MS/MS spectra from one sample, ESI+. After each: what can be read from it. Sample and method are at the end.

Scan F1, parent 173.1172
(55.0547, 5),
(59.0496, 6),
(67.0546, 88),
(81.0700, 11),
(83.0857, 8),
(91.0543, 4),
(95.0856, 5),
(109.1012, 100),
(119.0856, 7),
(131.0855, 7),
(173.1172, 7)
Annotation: Composition C9H17O3+; not identified further. (p = 1.00). RT 4.4 min.
Peak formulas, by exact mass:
173.1172 = C9H17O3+ precursor
119.0856 = C9H11+ (loss of 3 H2O)
109.1012 = C8H13+ (loss of CH2O2 + H2O)
95.0856 = C7H11+ (loss of C2H6O3)
91.0543 = C7H7+ (loss of C2H10O3)
83.0857 = C6H11+ (loss of C3H6O3)
81.0700 = C6H9+ (loss of C3H8O3)
67.0546 = C5H7+
59.0496 = C3H7O+
55.0547 = C4H7+

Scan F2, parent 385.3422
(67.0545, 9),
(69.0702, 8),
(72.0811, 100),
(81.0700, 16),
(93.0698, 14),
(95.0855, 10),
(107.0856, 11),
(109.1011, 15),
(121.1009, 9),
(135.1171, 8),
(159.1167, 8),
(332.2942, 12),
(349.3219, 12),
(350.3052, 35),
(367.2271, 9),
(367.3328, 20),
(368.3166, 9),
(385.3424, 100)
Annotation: Likely formula C22H44N2O3 ([M+H]+, ion C22H45N2O3+). (p = 0.92). RT 4.5 min.
Peak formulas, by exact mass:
385.3424 = C22H45N2O3+ precursor
368.3166 = C22H42NO3+ (loss of NH3)
367.3328 = C22H43N2O2+ (loss of H2O)
350.3052 = C22H40NO2+ (loss of H2O + NH3)
349.3219 = C22H41N2O+ (loss of 2 H2O)
332.2942 = C22H38NO+ (loss of 2 H2O + NH3)
159.1167 = C12H15+
135.1171 = C10H15+
121.1009 = C9H13+
109.1011 = C8H13+
107.0856 = C8H11+
95.0855 = C7H11+
93.0698 = C7H9+
81.0700 = C6H9+
72.0811 = C4H10N+
69.0702 = C5H9+
67.0545 = C5H7+

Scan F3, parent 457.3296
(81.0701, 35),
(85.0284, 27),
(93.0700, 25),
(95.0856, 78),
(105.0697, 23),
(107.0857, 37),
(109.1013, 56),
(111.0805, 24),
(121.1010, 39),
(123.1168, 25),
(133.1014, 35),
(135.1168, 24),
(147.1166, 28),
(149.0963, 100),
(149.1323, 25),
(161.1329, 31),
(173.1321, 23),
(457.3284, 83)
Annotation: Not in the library, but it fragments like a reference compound (CC(=CCCC(C)C1CCC2(C)C3=CCC4C(C)(C)C(=O)CCC4(C)C3CCC12C)C(=O)O) offset by +1.9793 = +O -CH2. Likely C29H44O4, observed as [M+H]+. The link is tentative. RT 4.5 min.
Peak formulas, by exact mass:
457.3284 = C29H45O4+ precursor
173.1321 = C13H17+
161.1329 = C12H17+
149.1323 = C11H17+
149.0963 = C10H13O+
147.1166 = C11H15+
135.1168 = C10H15+
133.1014 = C10H13+
123.1168 = C9H15+
121.1010 = C9H13+
111.0805 = C7H11O+
109.1013 = C8H13+
107.0857 = C8H11+
105.0697 = C8H9+
95.0856 = C7H11+
93.0700 = C7H9+
81.0701 = C6H9+

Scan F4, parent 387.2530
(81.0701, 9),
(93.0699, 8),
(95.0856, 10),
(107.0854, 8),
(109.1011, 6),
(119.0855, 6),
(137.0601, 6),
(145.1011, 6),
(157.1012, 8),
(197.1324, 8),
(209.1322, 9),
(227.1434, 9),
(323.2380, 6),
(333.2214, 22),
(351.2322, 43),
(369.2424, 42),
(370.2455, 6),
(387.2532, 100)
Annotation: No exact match. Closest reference: Gitoxigenin, CC12CCC(O)CC1CCC1C2CCC2(C)C(C3=CC(=O)OC3)C(O)CC12O ([M+H-H2O]+ 373.2373), shifted by +14.0157 (+CH2). Ion formula C24H35O4+. Treat the relationship as a lead only. RT 4.5 min.
Peak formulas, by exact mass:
387.2532 = C24H35O4+ precursor
369.2424 = C24H33O3+ (loss of H2O)
351.2322 = C24H31O2+ (loss of 2 H2O)
333.2214 = C24H29O+ (loss of 3 H2O)
323.2380 = C23H31O+ (loss of CH2O2 + H2O)
209.1322 = C16H17+
197.1324 = C15H17+
157.1012 = C12H13+
145.1011 = C11H13+
119.0855 = C9H11+
109.1011 = C8H13+
107.0854 = C8H11+
95.0856 = C7H11+
93.0699 = C7H9+
81.0701 = C6H9+

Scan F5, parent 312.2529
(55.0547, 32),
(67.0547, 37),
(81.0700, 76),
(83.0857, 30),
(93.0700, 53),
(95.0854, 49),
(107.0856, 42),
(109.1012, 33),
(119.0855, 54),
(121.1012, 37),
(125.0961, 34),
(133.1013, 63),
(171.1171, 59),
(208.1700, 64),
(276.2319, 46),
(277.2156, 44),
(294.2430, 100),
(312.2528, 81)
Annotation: Composition C18H34NO3+; not identified further. (p = 1.00). RT 4.5 min.
Peak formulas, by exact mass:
312.2528 = C18H34NO3+ precursor
294.2430 = C18H32NO2+ (loss of H2O)
277.2156 = C18H29O2+ (loss of H2O + NH3)
276.2319 = C18H30NO+ (loss of 2 H2O)
208.1700 = C13H22NO+
171.1171 = C13H15+
133.1013 = C10H13+
125.0961 = C8H13O+
121.1012 = C9H13+
119.0855 = C9H11+
109.1012 = C8H13+
107.0856 = C8H11+
95.0854 = C7H11+
93.0700 = C7H9+
83.0857 = C6H11+
81.0700 = C6H9+
67.0547 = C5H7+
55.0547 = C4H7+

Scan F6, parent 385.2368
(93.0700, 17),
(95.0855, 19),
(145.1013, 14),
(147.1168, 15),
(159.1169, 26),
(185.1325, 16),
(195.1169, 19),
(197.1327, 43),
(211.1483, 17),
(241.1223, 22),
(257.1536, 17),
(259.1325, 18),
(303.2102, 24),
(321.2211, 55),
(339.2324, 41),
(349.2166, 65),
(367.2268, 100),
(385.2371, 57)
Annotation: Composition C24H33O4+; not identified further. Class: Steroids and steroid derivatives. (p = 1.00). RT 4.5 min.
Peak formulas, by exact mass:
385.2371 = C24H33O4+ precursor
367.2268 = C24H31O3+ (loss of H2O)
349.2166 = C24H29O2+ (loss of 2 H2O)
339.2324 = C23H31O2+ (loss of CH2O2)
321.2211 = C23H29O+ (loss of CH2O2 + H2O)
303.2102 = C23H27+ (loss of CH6O4)
259.1325 = C16H19O3+
257.1536 = C17H21O2+
241.1223 = C16H17O2+
211.1483 = C16H19+
197.1327 = C15H17+
195.1169 = C15H15+
185.1325 = C14H17+
159.1169 = C12H15+
147.1168 = C11H15+
145.1013 = C11H13+
95.0855 = C7H11+
93.0700 = C7H9+
Ranked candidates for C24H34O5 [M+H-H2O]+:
Dehydrocholic acid, CC(CCC(=O)O)C1CCC2C3C(=O)CC4CC(=O)CCC4(C)C3CC(=O)C12C (0.20)
3,12,15-Trioxo-5beta-cholan-24-oic Acid, CC(CCC(=O)O)C1CC(=O)C2C3CCC4CC(=O)CCC4(C)C3CC(=O)C12C (0.07)
none of these (0.73)

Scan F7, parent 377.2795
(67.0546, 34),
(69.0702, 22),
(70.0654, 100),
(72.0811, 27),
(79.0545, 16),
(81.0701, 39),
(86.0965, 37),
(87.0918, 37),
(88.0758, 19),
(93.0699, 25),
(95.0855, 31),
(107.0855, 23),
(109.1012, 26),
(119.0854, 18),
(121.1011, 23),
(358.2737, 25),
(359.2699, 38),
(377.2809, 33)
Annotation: Ion formula probably C22H37N2O3+. (p = 0.84). RT 4.5 min.
Peak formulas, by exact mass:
377.2809 = C22H37N2O3+ precursor
359.2699 = C22H35N2O2+ (loss of H2O)
121.1011 = C9H13+
119.0854 = C9H11+
109.1012 = C8H13+
107.0855 = C8H11+
95.0855 = C7H11+
93.0699 = C7H9+
88.0758 = C4H10NO+
87.0918 = C4H11N2+
86.0965 = C5H12N+
81.0701 = C6H9+
79.0545 = C6H7+
72.0811 = C4H10N+
70.0654 = C4H8N+
69.0702 = C5H9+
67.0546 = C5H7+
Ranked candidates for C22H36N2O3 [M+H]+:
CCC=CC=C1C(=O)C=CC1(O)CCCCCCCC(=O)NCCCCN (in silico) (0.07)
CCC=CCC1(O)C(=O)C=CC1CC=CCCCCC(=O)NCCCCN (in silico) (0.03)
none of these (0.90)

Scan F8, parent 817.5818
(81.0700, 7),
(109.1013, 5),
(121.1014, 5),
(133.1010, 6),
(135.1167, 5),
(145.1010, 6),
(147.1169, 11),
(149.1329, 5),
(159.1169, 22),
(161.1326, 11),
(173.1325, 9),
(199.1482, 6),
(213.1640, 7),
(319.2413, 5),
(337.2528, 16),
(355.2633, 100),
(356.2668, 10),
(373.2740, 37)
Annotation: Composition C48H81O10+; not identified further. Class: Steroids and steroid derivatives. (p = 1.00). RT 4.5 min.
Peak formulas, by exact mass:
373.2740 = C24H37O3+
355.2633 = C24H35O2+
337.2528 = C24H33O+
319.2413 = C24H31+
213.1640 = C16H21+
199.1482 = C15H19+
173.1325 = C13H17+
161.1326 = C12H17+
159.1169 = C12H15+
149.1329 = C11H17+
147.1169 = C11H15+
145.1010 = C11H13+
135.1167 = C10H15+
133.1010 = C10H13+
121.1014 = C9H13+
109.1013 = C8H13+
81.0700 = C6H9+
Ranked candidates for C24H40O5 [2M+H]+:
Muricholic acid, CC(CCC(=O)O)C1CCC2C3C(O)C(O)C4CC(O)CCC4(C)C3CCC12C (0.30)
none of these (0.70)

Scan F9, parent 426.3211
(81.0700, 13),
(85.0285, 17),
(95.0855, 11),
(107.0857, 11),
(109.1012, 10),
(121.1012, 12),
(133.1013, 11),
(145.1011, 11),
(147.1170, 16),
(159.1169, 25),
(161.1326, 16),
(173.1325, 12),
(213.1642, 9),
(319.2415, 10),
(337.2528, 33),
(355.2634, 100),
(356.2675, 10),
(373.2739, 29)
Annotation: Composition C24H44NO5+; not identified further. Class: Steroids and steroid derivatives. (p = 1.00). RT 4.5 min.
Peak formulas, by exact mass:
373.2739 = C24H37O3+ (loss of 2 H2O + NH3)
355.2634 = C24H35O2+ (loss of H9NO3)
337.2528 = C24H33O+ (loss of H11NO4)
213.1642 = C16H21+
173.1325 = C13H17+
161.1326 = C12H17+
159.1169 = C12H15+
147.1170 = C11H15+
145.1011 = C11H13+
133.1013 = C10H13+
121.1012 = C9H13+
109.1012 = C8H13+
107.0857 = C8H11+
95.0855 = C7H11+
85.0285 = C4H5O2+
81.0700 = C6H9+

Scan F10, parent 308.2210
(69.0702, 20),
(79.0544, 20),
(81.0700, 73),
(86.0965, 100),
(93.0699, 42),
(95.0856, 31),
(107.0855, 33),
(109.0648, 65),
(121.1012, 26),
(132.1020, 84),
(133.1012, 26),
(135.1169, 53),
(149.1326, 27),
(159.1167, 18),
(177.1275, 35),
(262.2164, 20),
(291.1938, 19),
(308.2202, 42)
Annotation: Composition C18H30NO3+; not identified further. Class: Carboxylic acids and derivatives. (p = 1.00). RT 4.5 min.
Peak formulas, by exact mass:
308.2202 = C18H30NO3+ precursor
262.2164 = C17H28NO+ (loss of CH2O2)
177.1275 = C12H17O+
159.1167 = C12H15+
149.1326 = C11H17+
135.1169 = C10H15+
133.1012 = C10H13+
132.1020 = C6H14NO2+
121.1012 = C9H13+
109.0648 = C7H9O+
107.0855 = C8H11+
95.0856 = C7H11+
93.0699 = C7H9+
86.0965 = C5H12N+
81.0700 = C6H9+
79.0544 = C6H7+
69.0702 = C5H9+

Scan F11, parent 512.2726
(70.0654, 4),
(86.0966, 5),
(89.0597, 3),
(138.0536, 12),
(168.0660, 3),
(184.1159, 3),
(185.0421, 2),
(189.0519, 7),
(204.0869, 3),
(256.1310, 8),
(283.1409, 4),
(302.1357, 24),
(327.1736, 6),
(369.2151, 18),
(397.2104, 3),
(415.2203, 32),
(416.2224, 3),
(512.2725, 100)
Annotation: Likely formula C26H39N3O6 ([M+Na]+, ion C26H39N3NaO6+). Class: Carboxylic acids and derivatives. (p = 0.95). RT 4.5 min.
Peak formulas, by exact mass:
512.2725 = C26H39N3NaO6+ precursor
415.2203 = C21H32N2NaO5+ (loss of C5H7NO)
397.2104 = C21H30N2NaO4+
369.2151 = C20H30N2NaO3+
327.1736 = C24H23O+
283.1409 = C15H20N2NaO2+
256.1310 = C14H19NNaO2+
204.0869 = C8H14NO5+
189.0519 = C9H10NaO3+
185.0421 = C6H10NaO5+
168.0660 = C8H10NO3+
86.0966 = C5H12N+
70.0654 = C4H8N+

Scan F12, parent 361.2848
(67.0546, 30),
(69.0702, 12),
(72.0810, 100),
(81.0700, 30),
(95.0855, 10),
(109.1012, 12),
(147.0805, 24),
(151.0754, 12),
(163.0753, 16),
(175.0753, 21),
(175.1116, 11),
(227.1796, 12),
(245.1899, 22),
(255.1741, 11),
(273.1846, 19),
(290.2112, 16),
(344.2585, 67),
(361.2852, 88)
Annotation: Composition C22H37N2O2+; not identified further. (p = 0.99). RT 4.6 min.
Peak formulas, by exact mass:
361.2852 = C22H37N2O2+ precursor
344.2585 = C22H34NO2+ (loss of NH3)
290.2112 = C18H28NO2+ (loss of C4H9N)
273.1846 = C18H25O2+ (loss of C4H12N2)
245.1899 = C17H25O+
227.1796 = C17H23+
175.1116 = C12H15O+
175.0753 = C11H11O2+
163.0753 = C10H11O2+
151.0754 = C9H11O2+
147.0805 = C10H11O+
109.1012 = C8H13+
95.0855 = C7H11+
81.0700 = C6H9+
72.0810 = C4H10N+
69.0702 = C5H9+
67.0546 = C5H7+

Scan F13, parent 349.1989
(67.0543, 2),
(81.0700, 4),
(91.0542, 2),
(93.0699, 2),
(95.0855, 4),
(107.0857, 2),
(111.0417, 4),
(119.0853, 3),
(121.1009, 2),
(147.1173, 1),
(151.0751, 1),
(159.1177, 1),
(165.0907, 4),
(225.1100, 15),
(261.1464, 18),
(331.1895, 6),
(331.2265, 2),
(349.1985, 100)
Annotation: Likely formula C18H30O5 ([M+Na]+, ion C18H30NaO5+). (p = 0.93). RT 4.6 min.
Peak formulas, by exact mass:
349.1985 = C18H30NaO5+ precursor
261.1464 = C14H22NaO3+ (loss of C4H8O2)
225.1100 = C10H18NaO4+
165.0907 = C10H13O2+
159.1177 = C12H15+
151.0751 = C9H11O2+
147.1173 = C11H15+
121.1009 = C9H13+
119.0853 = C9H11+
111.0417 = C4H8NaO2+
107.0857 = C8H11+
95.0855 = C7H11+
93.0699 = C7H9+
91.0542 = C7H7+
81.0700 = C6H9+
67.0543 = C5H7+

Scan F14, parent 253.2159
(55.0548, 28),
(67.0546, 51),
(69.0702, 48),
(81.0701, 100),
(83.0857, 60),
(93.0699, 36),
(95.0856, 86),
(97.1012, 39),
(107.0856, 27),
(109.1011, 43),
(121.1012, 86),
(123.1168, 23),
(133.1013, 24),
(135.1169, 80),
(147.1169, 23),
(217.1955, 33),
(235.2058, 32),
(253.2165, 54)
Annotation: Composition C16H29O2+; not identified further. (p = 1.00). RT 4.6 min.
Peak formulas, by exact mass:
253.2165 = C16H29O2+ precursor
235.2058 = C16H27O+ (loss of H2O)
217.1955 = C16H25+ (loss of 2 H2O)
135.1169 = C10H15+
133.1013 = C10H13+
123.1168 = C9H15+
121.1012 = C9H13+
109.1011 = C8H13+
107.0856 = C8H11+
97.1012 = C7H13+
95.0856 = C7H11+
93.0699 = C7H9+
83.0857 = C6H11+
81.0701 = C6H9+
69.0702 = C5H9+
67.0546 = C5H7+
55.0548 = C4H7+

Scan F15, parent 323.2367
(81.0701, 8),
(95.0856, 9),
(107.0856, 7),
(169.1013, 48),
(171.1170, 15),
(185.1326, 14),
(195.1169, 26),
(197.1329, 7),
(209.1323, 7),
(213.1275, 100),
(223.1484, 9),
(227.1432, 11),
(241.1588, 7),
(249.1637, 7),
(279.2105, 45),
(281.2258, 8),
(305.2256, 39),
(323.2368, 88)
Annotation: Ion formula probably C23H31O+. (p = 0.69). RT 4.6 min.
Peak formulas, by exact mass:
323.2368 = C23H31O+ precursor
305.2256 = C23H29+ (loss of H2O)
281.2258 = C21H29+ (loss of C2H2O)
279.2105 = C21H27+ (loss of C2H4O)
249.1637 = C19H21+ (loss of C4H10O)
241.1588 = C17H21O+ (loss of C6H10)
227.1432 = C16H19O+ (loss of C7H12)
223.1484 = C17H19+
213.1275 = C15H17O+
209.1323 = C16H17+
197.1329 = C15H17+
195.1169 = C15H15+
185.1326 = C14H17+
171.1170 = C13H15+
169.1013 = C13H13+
107.0856 = C8H11+
95.0856 = C7H11+
81.0701 = C6H9+

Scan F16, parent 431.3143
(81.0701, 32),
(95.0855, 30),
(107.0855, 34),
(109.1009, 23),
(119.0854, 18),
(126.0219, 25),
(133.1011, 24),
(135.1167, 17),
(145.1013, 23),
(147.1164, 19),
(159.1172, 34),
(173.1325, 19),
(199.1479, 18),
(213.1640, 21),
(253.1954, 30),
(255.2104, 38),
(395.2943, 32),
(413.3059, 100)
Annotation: Composition C27H43O4+; not identified further. Class: Steroids and steroid derivatives. (p = 1.00). RT 4.6 min.
Peak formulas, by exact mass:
413.3059 = C27H41O3+ (loss of H2O)
395.2943 = C27H39O2+ (loss of 2 H2O)
255.2104 = C19H27+
253.1954 = C19H25+
213.1640 = C16H21+
199.1479 = C15H19+
173.1325 = C13H17+
159.1172 = C12H15+
147.1164 = C11H15+
145.1013 = C11H13+
135.1167 = C10H15+
133.1011 = C10H13+
119.0854 = C9H11+
109.1009 = C8H13+
107.0855 = C8H11+
95.0855 = C7H11+
81.0701 = C6H9+

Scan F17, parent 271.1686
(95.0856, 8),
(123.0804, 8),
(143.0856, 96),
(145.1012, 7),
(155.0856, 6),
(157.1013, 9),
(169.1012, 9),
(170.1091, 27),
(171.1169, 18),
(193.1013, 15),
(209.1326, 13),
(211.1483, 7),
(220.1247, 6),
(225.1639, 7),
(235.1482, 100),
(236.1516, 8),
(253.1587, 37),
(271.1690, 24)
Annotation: Composition C18H23O2+; not identified further. (p = 0.99). RT 4.6 min.
Peak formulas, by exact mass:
271.1690 = C18H23O2+ precursor
253.1587 = C18H21O+ (loss of H2O)
235.1482 = C18H19+ (loss of 2 H2O)
225.1639 = C17H21+ (loss of CH2O2)
211.1483 = C16H19+ (loss of C2H4O2)
209.1326 = C16H17+ (loss of C2H6O2)
193.1013 = C15H13+ (loss of C3H10O2)
171.1169 = C13H15+
170.1091 = C13H14+•
169.1012 = C13H13+
157.1013 = C12H13+
155.0856 = C12H11+
145.1012 = C11H13+
143.0856 = C11H11+
123.0804 = C8H11O+
95.0856 = C7H11+

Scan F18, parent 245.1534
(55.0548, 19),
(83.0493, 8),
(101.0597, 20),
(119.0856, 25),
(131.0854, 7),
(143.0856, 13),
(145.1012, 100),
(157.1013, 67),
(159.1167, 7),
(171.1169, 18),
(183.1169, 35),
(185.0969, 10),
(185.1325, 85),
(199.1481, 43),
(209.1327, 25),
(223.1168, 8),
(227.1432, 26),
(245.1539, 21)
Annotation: Composition C16H21O2+; not identified further. (p = 0.99). RT 4.6 min.
Peak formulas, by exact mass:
245.1539 = C16H21O2+ precursor
227.1432 = C16H19O+ (loss of H2O)
209.1327 = C16H17+ (loss of 2 H2O)
199.1481 = C15H19+ (loss of CH2O2)
185.1325 = C14H17+ (loss of C2H4O2)
185.0969 = C13H13O+ (loss of C3H8O)
183.1169 = C14H15+ (loss of C2H6O2)
171.1169 = C13H15+ (loss of C3H6O2)
159.1167 = C12H15+ (loss of C4H6O2)
157.1013 = C12H13+ (loss of C4H8O2)
145.1012 = C11H13+
143.0856 = C11H11+
131.0854 = C10H11+
119.0856 = C9H11+
101.0597 = C5H9O2+
83.0493 = C5H7O+
55.0548 = C4H7+

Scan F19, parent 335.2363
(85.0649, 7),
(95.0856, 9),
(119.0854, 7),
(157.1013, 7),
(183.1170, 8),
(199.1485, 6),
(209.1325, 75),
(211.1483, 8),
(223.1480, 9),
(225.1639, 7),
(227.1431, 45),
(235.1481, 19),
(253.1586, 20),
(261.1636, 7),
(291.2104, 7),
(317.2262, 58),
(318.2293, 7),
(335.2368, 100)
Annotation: Ion formula probably C24H31O+. (p = 0.85). RT 4.6 min.
Peak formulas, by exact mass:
335.2368 = C24H31O+ precursor
317.2262 = C24H29+ (loss of H2O)
291.2104 = C22H27+ (loss of C2H4O)
261.1636 = C20H21+ (loss of C4H10O)
253.1586 = C18H21O+ (loss of C6H10)
235.1481 = C18H19+
227.1431 = C16H19O+
225.1639 = C17H21+
223.1480 = C17H19+
211.1483 = C16H19+
209.1325 = C16H17+
199.1485 = C15H19+
183.1170 = C14H15+
157.1013 = C12H13+
119.0854 = C9H11+
95.0856 = C7H11+
85.0649 = C5H9O+

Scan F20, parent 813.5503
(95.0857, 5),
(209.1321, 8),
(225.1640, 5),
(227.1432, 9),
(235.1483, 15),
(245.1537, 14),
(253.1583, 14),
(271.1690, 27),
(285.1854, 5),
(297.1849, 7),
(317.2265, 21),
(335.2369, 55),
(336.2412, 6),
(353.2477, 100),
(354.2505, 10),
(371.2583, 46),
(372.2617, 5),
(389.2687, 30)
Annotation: Composition C48H77O10+; not identified further. Class: Steroids and steroid derivatives. (p = 1.00). RT 4.6 min.
Peak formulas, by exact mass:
389.2687 = C24H37O4+
371.2583 = C24H35O3+
353.2477 = C24H33O2+
335.2369 = C24H31O+
317.2265 = C24H29+
297.1849 = C20H25O2+
285.1854 = C19H25O2+
271.1690 = C18H23O2+
253.1583 = C18H21O+
245.1537 = C16H21O2+
235.1483 = C18H19+
227.1432 = C16H19O+
225.1640 = C17H21+
209.1321 = C16H17+
95.0857 = C7H11+
Ranked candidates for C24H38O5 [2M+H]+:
3-alpha-7-beta-12-keto, CC(CCC(=O)O)C1CCC2C3C(O)CC4CC(O)CCC4(C)C3CC(=O)C12C (0.30)
none of these (0.70)

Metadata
Organism or sample type: Homo sapiens
MS platform: Q Exactive
Preparation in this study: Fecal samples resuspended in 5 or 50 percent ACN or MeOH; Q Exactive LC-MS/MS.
Sample metadata: material: feces; extract: 50% acetonitrile
Dataset: Fecal characterization test dataset
Keywords: feces
Repository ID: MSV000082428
